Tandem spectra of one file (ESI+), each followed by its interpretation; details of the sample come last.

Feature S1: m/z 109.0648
(55.054 54) (C4H7+ (loss of C3H2O));(67.054 999) (C5H7+ (loss of C2H2O));(69.070 40);(72.937 52);(79.054 84) (C6H7+ (loss of CH2O));(81.070 387) (C6H9+ (loss of CO));(91.054 35);(94.041 114) (C6H6O+•);(107.086 34);(109.065 608) (C7H9O+ (precursor))
The ion is C7H9O+. tR 0.4 min.

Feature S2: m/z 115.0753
(55.018 210) (C3H3O+ (loss of C3H8O));(55.054 115) (C4H7+ (loss of C2H4O2));(57.034 46) (C3H5O+ (loss of C3H6O));(59.049 69) (C3H7O+ (loss of C3H4O));(69.070 999) (C5H9+ (loss of CH2O2));(70.073 163);(72.044 52);(73.065 241) (C4H9O+ (loss of C2H2O));(75.044 47) (C3H7O2+ (loss of C3H4));(79.933 33);(80.058 241);(83.049 161) (C5H7O+ (loss of CH4O));(87.044 245) (C4H7O2+ (loss of C2H4));(87.092 243);(97.065 286) (C6H9O+ (loss of H2O));(97.084 172);(98.068 79)
Likely formula C6H10O2 ([M+H]+, ion C6H11O2+). tR 0.4 min.
Ranked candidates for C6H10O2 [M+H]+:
  Caprolactone, O=C1CCCCCO1: 0.26
  3-hexenoic acid, CCC=CCC(=O)O: 0.09
  5-Hexanolide, CC1CCCC(=O)O1: 0.04
  4-Methyl-2-pentenoic acid, CC(C)C=CC(=O)O: 0.04
  none of these: 0.57

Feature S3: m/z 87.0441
(53.002 10) (C3HO+ (loss of CH6O));(59.049 19) (C3H7O+ (loss of CO));(59.069 11);(69.034 22) (C4H5O+ (loss of H2O));(69.070 18);(87.044 999) (C4H7O2+ (precursor))
Likely formula C4H6O2 ([M+H]+, ion C4H7O2+). tR 0.2 min.
Ranked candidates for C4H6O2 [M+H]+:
  gamma-Butyrolactone, O=C1CCCO1: 0.10
  Methacrylic acid, C=C(C)C(=O)O: 0.08
  none of these: 0.82

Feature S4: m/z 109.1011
(55.054 38) (C4H7+ (loss of C4H6));(67.054 777) (C5H7+ (loss of C3H6));(69.070 27);(72.937 46);(79.054 52) (C6H7+ (loss of C2H6));(81.070 324) (C6H9+ (loss of C2H4));(90.948 31);(94.041 71);(107.086 30);(109.101 999) (C8H13+ (precursor))
The ion is C8H13+. tR 0.2 min.

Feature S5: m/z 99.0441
(53.039 54) (C4H5+ (loss of CH2O2));(57.034 152) (C3H5O+ (loss of C2H2O));(58.065 252);(71.049 999) (C4H7O+ (loss of CO));(79.054 41);(81.034 61) (C5H5O+ (loss of H2O));(81.070 155);(99.044 874) (C5H7O2+ (precursor))
The ion is C5H7O2+. tR 0.3 min.
Ranked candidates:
  Levulinic acid, CC(=O)CCC(=O)O as [M+H-H2O]+: 0.30
  2-methylbut-2-enedial, CC(C=O)=CC=O as [M+H]+: 0.05
  alpha-Angelica lactone, CC1=CCC(=O)O1 as [M+H]+: 0.03
  none of these: 0.62

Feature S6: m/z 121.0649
(53.039 47) (C4H5+ (loss of C4H4O));(77.039 15) (C6H5+ (loss of C2H4O));(79.054 18) (C6H7+ (loss of C2H2O));(84.960 17);(91.054 150) (C7H7+ (loss of CH2O));(93.070 351) (C7H9+ (loss of CO));(95.049 207) (C6H7O+ (loss of C2H2));(97.008 15);(103.054 173) (C8H7+ (loss of H2O));(104.948 13);(105.045 59);(111.023 26);(121.065 999) (C8H9O+ (precursor))
The ion is C8H9O+. tR 0.1 min.

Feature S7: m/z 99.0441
(53.039 38);(57.034 149) (C3H5O+ (loss of C2H2O));(58.065 331);(71.049 999) (C4H7O+ (loss of CO));(79.054 61);(81.034 64) (C5H5O+ (loss of H2O));(81.070 198);(99.044 728) (C5H7O2+ (precursor))
The ion is C5H7O2+. tR 0.5 min.
Ranked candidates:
  Levulinic acid, CC(=O)CCC(=O)O as [M+H-H2O]+: 0.30
  2-methylbut-2-enedial, CC(C=O)=CC=O as [M+H]+: 0.05
  alpha-Angelica lactone, CC1=CCC(=O)O1 as [M+H]+: 0.03
  none of these: 0.62

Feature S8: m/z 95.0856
(53.039 76) (C4H5+ (loss of C3H6));(55.054 144) (C4H7+ (loss of C3H4));(65.039 26) (C5H5+ (loss of C2H6));(67.054 616) (C5H7+ (loss of C2H4));(77.039 27);(93.070 106);(95.086 999) (C7H11+ (precursor))
The ion is C7H11+. tR 0.7 min.
Ranked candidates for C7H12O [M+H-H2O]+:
  2E,4Z-Heptadien-1-ol, CCC=CC=CCO: 0.11
  none of these: 0.89

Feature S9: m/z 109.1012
(55.054 32) (C4H7+ (loss of C4H6));(67.054 790) (C5H7+ (loss of C3H6));(72.937 36);(79.054 67) (C6H7+ (loss of C2H6));(81.070 301) (C6H9+ (loss of C2H4));(90.948 30);(91.054 25);(94.041 64);(107.049 26);(107.086 24);(109.101 999) (C8H13+ (precursor))
The ion is C8H13+. tR 0.5 min.

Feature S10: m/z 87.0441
(55.054 10);(59.049 24) (C3H7O+ (loss of CO));(69.033 25) (C4H5O+ (loss of H2O));(82.885 11);(87.044 999) (C4H7O2+ (precursor))
Likely formula C4H6O2 ([M+H]+, ion C4H7O2+). tR 0.8 min.
Ranked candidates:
  Vinyl acetate, C=COC(C)=O as [M+H]+: 0.30
  3-hydroxybutyric acid, CC(O)CC(=O)O as [M+H-H2O]+: 0.11
  2-hydroxy-2-methylcyclopropan-1-one, CC1(O)CC1=O as [M+H]+: 0.08
  CC(O)=CC=O as [M+H]+: 0.06
  none of these: 0.45

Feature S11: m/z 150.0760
(55.935 68);(56.050 142) (C3H6N+ (loss of C2H6O4));(57.034 58) (C3H5O+ (loss of C2H7NO3));(68.049 33);(71.929 61);(72.937 82);(86.060 341) (C4H8NO+ (loss of CH2O2 + H2O));(90.948 106);(91.054 132);(104.071 513) (C4H10NO2+ (loss of CH2O2));(105.070 39);(105.935 119);(108.958 63);(117.946 72);(122.068 62);(122.081 279) (C4H12NO3+ (loss of CO));(123.945 125);(131.974 48);(132.066 999) (C5H10NO3+ (loss of H2O));(133.101 33);(135.956 59);(150.076 305) (C5H12NO4+ (precursor))
Likely formula C5H11NO4 ([M+H]+, ion C5H12NO4+). tR 0.2 min.
Ranked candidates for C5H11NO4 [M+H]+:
  N-[1,3-dihydroxy-2-(hydroxymethyl)propan-2-yl]formamide, O=CNC(CO)(CO)CO: 0.24
  N-(2,3,4-trihydroxybutyl)formamide, O=CNCC(O)C(O)CO: 0.06
  none of these: 0.70

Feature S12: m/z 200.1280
(59.893 97);(74.096 245);(75.100 151);(75.925 111);(89.060 596) (C4H9O2+);(93.070 141) (C7H9+);(95.049 204) (C6H7O+);(98.130 104);(121.065 987) (C8H9O+ (loss of C2H9NO2));(144.997 191);(165.091 171) (C10H13O2+ (loss of H2O + NH3));(172.097 109) (C8H14NO3+ (loss of C2H4));(183.102 390) (C10H15O3+ (loss of NH3));(186.012 168);(186.024 802);(200.128 999) (C10H18NO3+ (precursor))
The ion is C10H18NO3+. Class: Phenol ethers. tR 0.3 min.

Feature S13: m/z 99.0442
(53.039 38);(57.034 162) (C3H5O+ (loss of C2H2O));(58.065 277);(71.049 999) (C4H7O+ (loss of CO));(79.054 40);(81.034 71) (C5H5O+ (loss of H2O));(81.070 189);(99.044 821) (C5H7O2+ (precursor))
The ion is C5H7O2+. tR 0.7 min.
Ranked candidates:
  Levulinic acid, CC(=O)CCC(=O)O as [M+H-H2O]+: 0.30
  2-methylbut-2-enedial, CC(C=O)=CC=O as [M+H]+: 0.05
  alpha-Angelica lactone, CC1=CCC(=O)O1 as [M+H]+: 0.03
  none of these: 0.62

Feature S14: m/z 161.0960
(96.938 19);(105.070 26) (C8H9+ (loss of C3H4O));(114.948 21);(118.954 31);(118.963 14);(119.086 43) (C9H11+ (loss of C2H2O));(132.959 45);(132.979 21);(133.065 468) (C9H9O+ (loss of C2H4));(133.101 19) (C10H13+ (loss of CO));(146.974 68);(146.986 15);(146.994 26);(161.096 999) (C11H13O+ (precursor))
The ion is C11H13O+. tR 0.7 min.

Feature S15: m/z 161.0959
(96.938 22);(105.070 26) (C8H9+ (loss of C3H4O));(114.948 25);(118.955 28);(119.085 37) (C9H11+ (loss of C2H2O));(132.959 49);(132.979 23);(133.065 488) (C9H9O+ (loss of C2H4));(133.101 18);(143.086 25) (C11H11+ (loss of H2O));(146.974 82);(146.986 22);(146.994 29);(161.096 999) (C11H13O+ (precursor))
The ion is C11H13O+. tR 0.5 min.

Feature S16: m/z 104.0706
(56.050 999) (C3H6N+ (loss of CH4O2));(57.034 49) (C3H5O+ (loss of CH5NO));(58.065 149) (C3H8N+ (loss of CH2O2));(74.060 92) (C3H8NO+ (loss of CH2O));(86.060 97) (C4H8NO+ (loss of H2O));(104.071 222) (C4H10NO2+ (precursor))
The ion is C4H10NO2+. tR 0.3 min.

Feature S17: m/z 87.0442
(53.002 15) (C3HO+ (loss of CH6O));(55.055 12);(59.049 32) (C3H7O+ (loss of CO));(69.034 19) (C4H5O+ (loss of H2O));(69.070 23);(87.044 999) (C4H7O2+ (precursor))
Likely formula C4H6O2 ([M+H]+, ion C4H7O2+). tR 0.6 min.
Ranked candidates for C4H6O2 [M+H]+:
  gamma-Butyrolactone, O=C1CCCO1: 0.16
  CC(=O)C(C)=O: 0.07
  Crotonic acid, CC=CC(=O)O: 0.06
  none of these: 0.71

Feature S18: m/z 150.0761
(55.935 113);(56.050 137) (C3H6N+ (loss of C2H6O4));(57.034 88) (C3H5O+ (loss of C2H7NO3));(71.929 89);(72.937 55);(86.060 443) (C4H8NO+ (loss of CH2O2 + H2O));(90.055 66) (C3H8NO2+ (loss of C2H4O2));(90.948 148);(91.054 206);(104.071 601) (C4H10NO2+ (loss of CH2O2));(105.070 56);(105.935 134);(108.959 59);(117.946 109);(122.032 66);(122.068 71);(122.081 309) (C4H12NO3+ (loss of CO));(123.945 192);(131.974 64);(132.066 999) (C5H10NO3+ (loss of H2O));(135.956 80);(150.076 333) (C5H12NO4+ (precursor))
Likely formula C5H11NO4 ([M+H]+, ion C5H12NO4+). tR 0.5 min.
Ranked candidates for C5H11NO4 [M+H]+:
  N-[1,3-dihydroxy-2-(hydroxymethyl)propan-2-yl]formamide, O=CNC(CO)(CO)CO: 0.24
  N-(2,3,4-trihydroxybutyl)formamide, O=CNCC(O)C(O)CO: 0.06
  none of these: 0.70

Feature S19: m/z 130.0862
(56.050 30) (C3H6N+ (loss of C3H6O2));(57.070 39) (C4H9+ (loss of C2H3NO2));(58.065 29) (C3H8N+ (loss of C3H4O2));(67.930 21);(70.065 39) (C4H8N+ (loss of C2H4O2));(71.049 42) (C4H7O+ (loss of C2H5NO));(74.024 29) (C2H4NO2+ (loss of C4H8));(74.060 51) (C3H8NO+ (loss of C3H4O));(84.045 29) (C4H6NO+ (loss of C2H6O));(88.076 158) (C4H10NO+ (loss of C2H2O));(98.060 74) (C5H8NO+ (loss of CH4O));(102.091 116) (C5H12NO+ (loss of CO));(112.076 35) (C6H10NO+ (loss of H2O));(117.979 22);(130.086 999) (C6H12NO2+ (precursor))
The ion is C6H12NO2+. tR 0.6 min.

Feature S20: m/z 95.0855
(53.039 72) (C4H5+ (loss of C3H6));(55.054 119) (C4H7+ (loss of C3H4));(65.039 23);(67.054 592) (C5H7+ (loss of C2H4));(93.070 100);(95.086 999) (C7H11+ (precursor))
The ion is C7H11+. tR 0.4 min.

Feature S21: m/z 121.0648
(53.039 43) (C4H5+ (loss of C4H4O));(77.039 15) (C6H5+ (loss of C2H4O));(79.054 16) (C6H7+ (loss of C2H2O));(84.960 11);(91.054 154) (C7H7+ (loss of CH2O));(93.070 348) (C7H9+ (loss of CO));(95.049 217) (C6H7O+ (loss of C2H2));(97.008 13);(103.054 181) (C8H7+ (loss of H2O));(104.948 12);(105.045 60);(105.070 11);(111.023 16);(121.065 999) (C8H9O+ (precursor))
The ion is C8H9O+. tR 0.5 min.

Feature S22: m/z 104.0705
(56.050 999) (C3H6N+ (loss of CH4O2));(57.034 40);(58.065 133) (C3H8N+ (loss of CH2O2));(72.044 32);(74.060 64) (C3H8NO+ (loss of CH2O));(76.076 36);(86.060 114) (C4H8NO+ (loss of H2O));(104.071 252) (C4H10NO2+ (precursor))
The ion is C4H10NO2+. tR 0.5 min.

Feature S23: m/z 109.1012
(55.054 39) (C4H7+ (loss of C4H6));(67.054 866) (C5H7+ (loss of C3H6));(79.054 61) (C6H7+ (loss of C2H6));(81.070 330) (C6H9+ (loss of C2H4));(91.054 27);(94.041 84);(107.086 32);(109.101 999) (C8H13+ (precursor))
The ion is C8H13+. tR 0.7 min.

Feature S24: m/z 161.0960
(96.938 26);(105.070 30) (C8H9+ (loss of C3H4O));(114.948 25);(118.955 38);(119.086 49) (C9H11+ (loss of C2H2O));(132.959 63);(133.065 477) (C9H9O+ (loss of C2H4));(133.101 23) (C10H13+ (loss of CO));(146.974 65);(146.986 20);(146.994 30);(161.096 999) (C11H13O+ (precursor))
The ion is C11H13O+. tR 0.1 min.

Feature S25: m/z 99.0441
(53.039 47) (C4H5+ (loss of CH2O2));(57.034 149) (C3H5O+ (loss of C2H2O));(58.065 230);(71.049 999) (C4H7O+ (loss of CO));(72.044 41);(79.054 39);(81.034 76) (C5H5O+ (loss of H2O));(81.070 197);(99.044 790) (C5H7O2+ (precursor))
The ion is C5H7O2+. tR 0.2 min.
Ranked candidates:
  Levulinic acid, CC(=O)CCC(=O)O as [M+H-H2O]+: 0.30
  2-methylbut-2-enedial, CC(C=O)=CC=O as [M+H]+: 0.05
  alpha-Angelica lactone, CC1=CCC(=O)O1 as [M+H]+: 0.03
  none of these: 0.62

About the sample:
MS platform: Q Exactive HF
Preparation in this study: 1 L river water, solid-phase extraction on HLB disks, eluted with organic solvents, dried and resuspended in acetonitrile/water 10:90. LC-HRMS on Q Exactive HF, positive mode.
Sample metadata: extract: solid-phase extraction (HLB disk), acetonitrile/water 10:90; setting: river, Luxembourg monitoring; material: river surface water; method: LC-HRMS Q Exactive HF, positive mode
Dataset: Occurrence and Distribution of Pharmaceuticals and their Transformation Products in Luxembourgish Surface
